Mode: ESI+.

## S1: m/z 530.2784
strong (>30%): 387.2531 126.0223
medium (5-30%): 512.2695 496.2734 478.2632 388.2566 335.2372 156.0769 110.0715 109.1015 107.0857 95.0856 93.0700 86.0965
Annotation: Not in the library, but it fragments like a known compound (CC(CCC(=O)NCCS(=O)(=O)O)C1CCC2C3C=CC4CC(=O)CCC4(C)C3CC(O)C12C) offset by +34.0055 = +H2O2. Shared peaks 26, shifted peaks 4. Formula C26H43NO8S, [M+H]+. The link is tentative. RT = 3.3 min.
Peak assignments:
86.0965 C5H12N+
93.0700 C7H9+
95.0856 C7H11+
107.0857 C8H11+
109.1015 C8H13+
126.0223 C2H8NO3S+
335.2372 C24H31O+ (loss of C2H13NO7S)
387.2531 C24H35O4+ (loss of C2H9NO4S)
512.2695 C26H42NO7S+ (loss of H2O)

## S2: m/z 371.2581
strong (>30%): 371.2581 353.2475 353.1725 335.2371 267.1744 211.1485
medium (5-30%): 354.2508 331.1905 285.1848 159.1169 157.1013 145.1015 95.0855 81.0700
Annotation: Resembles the [M+H-2H2O]+ spectrum of 3a,4b,7a-trihydroxy-5b-cholanoic acid (CC(CCC(=O)O)C1CCC2C3C(O)CC4C(O)C(O)CCC4(C)C3CCC12C, m/z 373.2737); the precursor differs by -H2. 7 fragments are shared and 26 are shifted. Ion formula C24H35O3+. The link is tentative. RT = 3.4 min.
Peak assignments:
95.0855 C7H11+
145.1015 C11H13+
157.1013 C12H13+
159.1169 C12H15+
211.1485 C16H19+ (loss of C8H16O3)
335.2371 C24H31O+ (loss of 2 H2O)
353.2475 C24H33O2+ (loss of H2O)
371.2581 C24H35O3+ (precursor)

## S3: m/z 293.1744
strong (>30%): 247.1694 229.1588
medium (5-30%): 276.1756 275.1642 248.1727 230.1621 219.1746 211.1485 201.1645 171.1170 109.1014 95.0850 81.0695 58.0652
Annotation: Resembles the [M+H]+ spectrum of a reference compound (CC(C(=O)O)=C1CCC2(C)CCC(O)C(C)C2C1=O, m/z 267.1591); the precursor differs by +C2H2. (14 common, 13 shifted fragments) Formula C17H24O4, [M+H]+. The link is tentative. RT = 3.4 min.
Peak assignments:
81.0695 C6H9+
95.0850 C7H11+ (loss of C10H14O4)
109.1014 C8H13+ (loss of C9H12O4)
171.1170 C13H15+ (loss of C4H10O4)
201.1645 C15H21+ (loss of C2H4O4)
211.1485 C16H19+ (loss of CH6O4)
219.1746 C15H23O+ (loss of C2H2O3)
229.1588 C16H21O+ (loss of CH2O2 + H2O)
247.1694 C16H23O2+ (loss of CH2O2)
275.1642 C17H23O3+ (loss of H2O)

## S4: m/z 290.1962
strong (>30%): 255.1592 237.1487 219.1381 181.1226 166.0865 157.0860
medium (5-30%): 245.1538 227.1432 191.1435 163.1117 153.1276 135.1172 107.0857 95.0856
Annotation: Ion C14H28NO5+, likely [M+NH4]+ of C14H24O5; structure open. RT = 3.4 min.
Peak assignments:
95.0856 C7H11+ (loss of C7H17NO5)
107.0857 C8H11+ (loss of C6H17NO5)
135.1172 C10H15+ (loss of C4H13NO5)
153.1276 C10H17O+ (loss of C4H11NO4)
157.0860 C8H13O3+ (loss of C6H15NO2)
163.1117 C11H15O+ (loss of C3H13NO4)
181.1226 C11H17O2+ (loss of C3H11NO3)
191.1435 C13H19O+ (loss of CH9NO4)
219.1381 C14H19O2+ (loss of H9NO3)
237.1487 C14H21O3+ (loss of 2 H2O + NH3)
255.1592 C14H23O4+ (loss of H2O + NH3)

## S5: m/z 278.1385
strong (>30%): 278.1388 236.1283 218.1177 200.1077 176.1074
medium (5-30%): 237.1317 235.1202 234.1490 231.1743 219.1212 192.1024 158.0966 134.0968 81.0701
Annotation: Ion formula C15H20NO4+; adduct and structure open. RT = 3.4 min.
Peak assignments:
81.0701 C6H9+ (loss of C9H11NO4)
134.0968 C9H12N+ (loss of C6H8O4)
158.0966 C11H12N+ (loss of C4H8O4)
176.1074 C11H14NO+ (loss of C4H6O3)
192.1024 C11H14NO2+ (loss of C4H6O2)
200.1077 C13H14NO+ (loss of C2H6O3)
218.1177 C13H16NO2+ (loss of C2H4O2)
234.1490 C14H20NO2+ (loss of CO2)
235.1202 C13H17NO3+•
236.1283 C13H18NO3+ (loss of C2H2O)
278.1388 C15H20NO4+ (precursor)

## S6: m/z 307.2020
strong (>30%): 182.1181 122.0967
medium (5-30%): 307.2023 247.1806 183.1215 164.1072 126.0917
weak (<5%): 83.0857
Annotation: Best ion formula, uncertain: C17H27N2O3+. RT = 3.5 min.
Peak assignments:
83.0857 C6H11+
122.0967 C8H12N+ (loss of C9H15NO3)
126.0917 C7H12NO+ (loss of C10H15NO2)
164.1072 C10H14NO+ (loss of C7H13NO2)
182.1181 C10H16NO2+ (loss of C7H11NO)
247.1806 C15H23N2O+ (loss of C2H4O2)
307.2023 C17H27N2O3+ (precursor)

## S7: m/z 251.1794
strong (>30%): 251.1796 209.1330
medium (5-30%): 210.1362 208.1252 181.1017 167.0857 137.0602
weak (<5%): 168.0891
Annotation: Ion formula C19H23+; adduct and structure open. RT = 3.5 min.
Peak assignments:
167.0857 C13H11+ (loss of C6H12)
181.1017 C14H13+ (loss of C5H10)
209.1330 C16H17+ (loss of C3H6)
251.1796 C19H23+ (precursor)

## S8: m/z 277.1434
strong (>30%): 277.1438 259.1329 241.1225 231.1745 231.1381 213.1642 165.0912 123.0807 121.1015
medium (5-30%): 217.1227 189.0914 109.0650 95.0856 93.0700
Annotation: Ion formula C16H21O4+; adduct and structure open. RT = 3.6 min.
Chance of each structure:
CC1=C(C)C(=O)C(CCC2(C)CCC(=O)O2)=C(C)C1=O as [M+H]+ 0.17
Tocopheronic acid, CC1=C(C)C(=O)C(CCC(C)(O)CCC(=O)O)=C(C)C1=O as [M+H-H2O]+ 0.11
CC(=CCC1=C(C)C(=O)C(C)=C(C)C1=O)CCC(=O)O as [M+H]+ 0.09
none of these 0.63
Peak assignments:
93.0700 C7H9+ (loss of C9H12O4)
95.0856 C7H11+ (loss of C9H10O4)
109.0650 C7H9O+ (loss of C9H12O3)
121.1015 C9H13+ (loss of C7H8O4)
123.0807 C8H11O+ (loss of C8H10O3)
165.0912 C10H13O2+ (loss of C6H8O2)
189.0914 C12H13O2+ (loss of C4H8O2)
217.1227 C14H17O2+ (loss of C2H4O2)
231.1381 C15H19O2+ (loss of CH2O2)
241.1225 C16H17O2+ (loss of 2 H2O)
259.1329 C16H19O3+ (loss of H2O)
277.1438 C16H21O4+ (precursor)

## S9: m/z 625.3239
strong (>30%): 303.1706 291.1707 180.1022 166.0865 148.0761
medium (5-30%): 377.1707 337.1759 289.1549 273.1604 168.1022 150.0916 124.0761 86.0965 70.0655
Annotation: Ion C33H45N4O8+, likely [M+H]+ of C33H44N4O8; structure open. Class: Tetrapyrroles and derivatives. RT = 3.6 min.
Peak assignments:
70.0655 C4H8N+
86.0965 C5H12N+
124.0761 C7H10NO+
148.0761 C9H10NO+
150.0916 C9H12NO+
166.0865 C9H12NO2+
168.1022 C9H14NO2+
180.1022 C10H14NO2+
273.1604 C16H21N2O2+
289.1549 C16H21N2O3+
291.1707 C16H23N2O3+
303.1706 C17H23N2O3+
337.1759 C17H25N2O5+
377.1707 C19H25N2O6+

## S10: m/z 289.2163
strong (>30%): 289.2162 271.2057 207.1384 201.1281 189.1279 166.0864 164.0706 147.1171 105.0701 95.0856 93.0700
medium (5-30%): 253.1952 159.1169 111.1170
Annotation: Precursor ion composition C19H29O2+; no structure assigned. RT = 3.7 min.
Peak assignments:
93.0700 C7H9+ (loss of C12H20O2)
95.0856 C7H11+ (loss of C12H18O2)
105.0701 C8H9+ (loss of C11H20O2)
111.1170 C8H15+ (loss of C11H14O2)
147.1171 C11H15+ (loss of C8H14O2)
159.1169 C12H15+ (loss of C7H14O2)
189.1279 C13H17O+ (loss of C6H12O)
201.1281 C14H17O+ (loss of C5H12O)
207.1384 C13H19O2+ (loss of C6H10)
253.1952 C19H25+ (loss of 2 H2O)
271.2057 C19H27O+ (loss of H2O)
289.2162 C19H29O2+ (precursor)

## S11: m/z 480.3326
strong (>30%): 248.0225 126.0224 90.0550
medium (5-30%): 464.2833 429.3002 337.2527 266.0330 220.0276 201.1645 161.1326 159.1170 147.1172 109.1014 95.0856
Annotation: Ion C27H46NO6+, likely [M+H]+ of C27H45NO6; structure open. Class: Steroids and steroid derivatives. RT = 3.7 min.
Peak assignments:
90.0550 C3H8NO2+
95.0856 C7H11+
109.1014 C8H13+
147.1172 C11H15+
159.1170 C12H15+
161.1326 C12H17+
201.1645 C15H21+
337.2527 C24H33O+ (loss of C3H13NO5)

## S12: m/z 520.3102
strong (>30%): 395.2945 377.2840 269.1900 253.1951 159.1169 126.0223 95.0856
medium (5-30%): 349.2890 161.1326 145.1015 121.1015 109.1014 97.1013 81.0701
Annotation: The ion is best explained as C29H46NO5S+. RT = 3.7 min.
Peak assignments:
81.0701 C6H9+
95.0856 C7H11+
97.1013 C7H13+
109.1014 C8H13+
121.1015 C9H13+
126.0223 C2H8NO3S+
145.1015 C11H13+
159.1169 C12H15+
161.1326 C12H17+
253.1951 C19H25+
269.1900 C19H25O+
349.2890 C26H37+ (loss of C3H9NO5S)
377.2840 C27H37O+ (loss of C2H9NO4S)
395.2945 C27H39O2+ (loss of C2H7NO3S)

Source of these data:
Organism: Mus musculus
Acquired on: Q-Exactive
Material: feces
Study: assorted dataset
